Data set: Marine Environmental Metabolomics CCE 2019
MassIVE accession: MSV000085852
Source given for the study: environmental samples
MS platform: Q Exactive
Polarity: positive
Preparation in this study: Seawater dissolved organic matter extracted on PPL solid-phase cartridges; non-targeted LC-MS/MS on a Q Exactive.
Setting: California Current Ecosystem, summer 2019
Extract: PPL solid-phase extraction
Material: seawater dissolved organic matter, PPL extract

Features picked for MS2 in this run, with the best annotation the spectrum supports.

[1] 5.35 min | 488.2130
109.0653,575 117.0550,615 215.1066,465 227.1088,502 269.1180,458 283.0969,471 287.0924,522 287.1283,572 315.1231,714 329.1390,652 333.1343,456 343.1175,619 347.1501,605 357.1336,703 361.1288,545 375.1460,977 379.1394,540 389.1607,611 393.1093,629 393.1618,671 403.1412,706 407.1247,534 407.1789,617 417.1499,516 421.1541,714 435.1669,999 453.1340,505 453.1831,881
Ion formula C22H34NO11+; adduct and structure open. Confidence 0.97.
Peak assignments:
  m/z 109.0653 C7H9O+
  m/z 117.0550 C5H9O3+
  m/z 215.1066 C14H15O2+
  m/z 329.1390 C19H21O5+
  m/z 343.1175 C19H19O6+
  m/z 347.1501 C19H23O6+
  m/z 357.1336 C20H21O6+
  m/z 361.1288 C19H21O7+
  m/z 375.1460 C20H23O7+
  m/z 379.1394 C19H23O8+
  m/z 389.1607 C21H25O7+ loss of CH9NO4
  m/z 403.1412 C21H23O8+ loss of CH11NO3
  m/z 407.1789 C17H29NO10+•
  m/z 435.1669 C22H27O9+ loss of 2 H2O + NH3

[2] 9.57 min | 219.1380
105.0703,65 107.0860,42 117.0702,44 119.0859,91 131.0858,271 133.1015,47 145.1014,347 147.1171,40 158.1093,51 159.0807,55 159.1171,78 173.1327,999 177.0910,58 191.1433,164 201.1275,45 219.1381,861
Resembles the [M+H]+ spectrum of Dehydrocostus lactone (C=C1C(=O)OC2C1CCC(=C)C1CCC(=C)C12, m/z 231.1380); the precursor differs by -C. So [M+H]+ of C14H18O2. The link is tentative.
Peak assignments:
  m/z 105.0703 C8H9+
  m/z 107.0860 C8H11+
  m/z 117.0702 C9H9+
  m/z 119.0859 C9H11+
  m/z 131.0858 C10H11+ loss of C4H8O2
  m/z 133.1015 C10H13+ loss of C4H6O2
  m/z 145.1014 C11H13+ loss of C3H6O2
  m/z 147.1171 C11H15+ loss of C3H4O2
  m/z 159.0807 C11H11O+ loss of C3H8O
  m/z 159.1171 C12H15+ loss of C2H4O2
  m/z 173.1327 C13H17+ loss of CH2O2
  m/z 177.0910 C11H13O2+ loss of C3H6
  m/z 191.1433 C13H19O+ loss of CO
  m/z 201.1275 C14H17O+ loss of H2O
  m/z 219.1381 C14H19O2+ precursor

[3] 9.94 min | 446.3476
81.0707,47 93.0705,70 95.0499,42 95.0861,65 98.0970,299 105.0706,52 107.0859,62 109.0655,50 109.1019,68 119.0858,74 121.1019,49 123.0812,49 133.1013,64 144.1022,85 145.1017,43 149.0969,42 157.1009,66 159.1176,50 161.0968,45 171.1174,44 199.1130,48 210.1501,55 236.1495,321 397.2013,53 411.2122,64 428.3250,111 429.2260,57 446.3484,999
[M+H]+ of LDGTS 14:0, C24H47NO6 (rule-based lipid annotation). Branching and the place of the chain on the backbone are not determined.
Peak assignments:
  m/z 81.0707 C6H9+
  m/z 93.0705 C7H9+
  m/z 95.0499 C6H7O+
  m/z 95.0861 C7H11+
  m/z 98.0970 C6H12N+
  m/z 105.0706 C8H9+
  m/z 107.0859 C8H11+
  m/z 109.0655 C7H9O+
  m/z 109.1019 C8H13+
  m/z 119.0858 C9H11+
  m/z 121.1019 C9H13+
  m/z 123.0812 C8H11O+
  m/z 133.1013 C10H13+
  m/z 144.1022 C7H14NO2+
  m/z 145.1017 C11H13+
  m/z 149.0969 C10H13O+
  m/z 157.1009 C12H13+
  m/z 159.1176 C12H15+
  m/z 161.0968 C11H13O+
  m/z 171.1174 C13H15+
  m/z 199.1130 C14H15O+
  m/z 210.1501 C12H20NO2+
  m/z 236.1495 C10H22NO5+
  m/z 446.3484 C24H48NO6+ precursor

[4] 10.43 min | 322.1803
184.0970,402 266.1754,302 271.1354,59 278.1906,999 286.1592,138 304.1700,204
Ion C21H24NO2+, likely [M+H]+ of C21H23NO2; structure open. Confidence 0.91.
Peak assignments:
  m/z 278.1906 C20H24N+ loss of CO2
  m/z 286.1592 C21H20N+ loss of 2 H2O
  m/z 304.1700 C21H22NO+ loss of H2O

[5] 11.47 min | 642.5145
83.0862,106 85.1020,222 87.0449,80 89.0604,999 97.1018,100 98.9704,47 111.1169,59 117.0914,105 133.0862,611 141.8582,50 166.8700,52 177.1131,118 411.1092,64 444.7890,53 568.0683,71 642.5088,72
Ion C33H72NO10+, likely [M+NH4]+ of C33H68O10; structure open. Class: Organooxygen compounds. Confidence 0.96.
Chance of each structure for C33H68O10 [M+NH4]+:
  CCCCCCCCCCCCCCCOCCOCCOCCOCCOCCOCCOCCOCCOCCO (0.51)
  not listed (0.49)
Peak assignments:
  m/z 83.0862 C6H11+
  m/z 85.1020 C6H13+
  m/z 87.0449 C4H7O2+
  m/z 89.0604 C4H9O2+
  m/z 97.1018 C7H13+
  m/z 111.1169 C8H15+
  m/z 117.0914 C6H13O2+
  m/z 133.0862 C6H13O3+
  m/z 177.1131 C8H17O4+
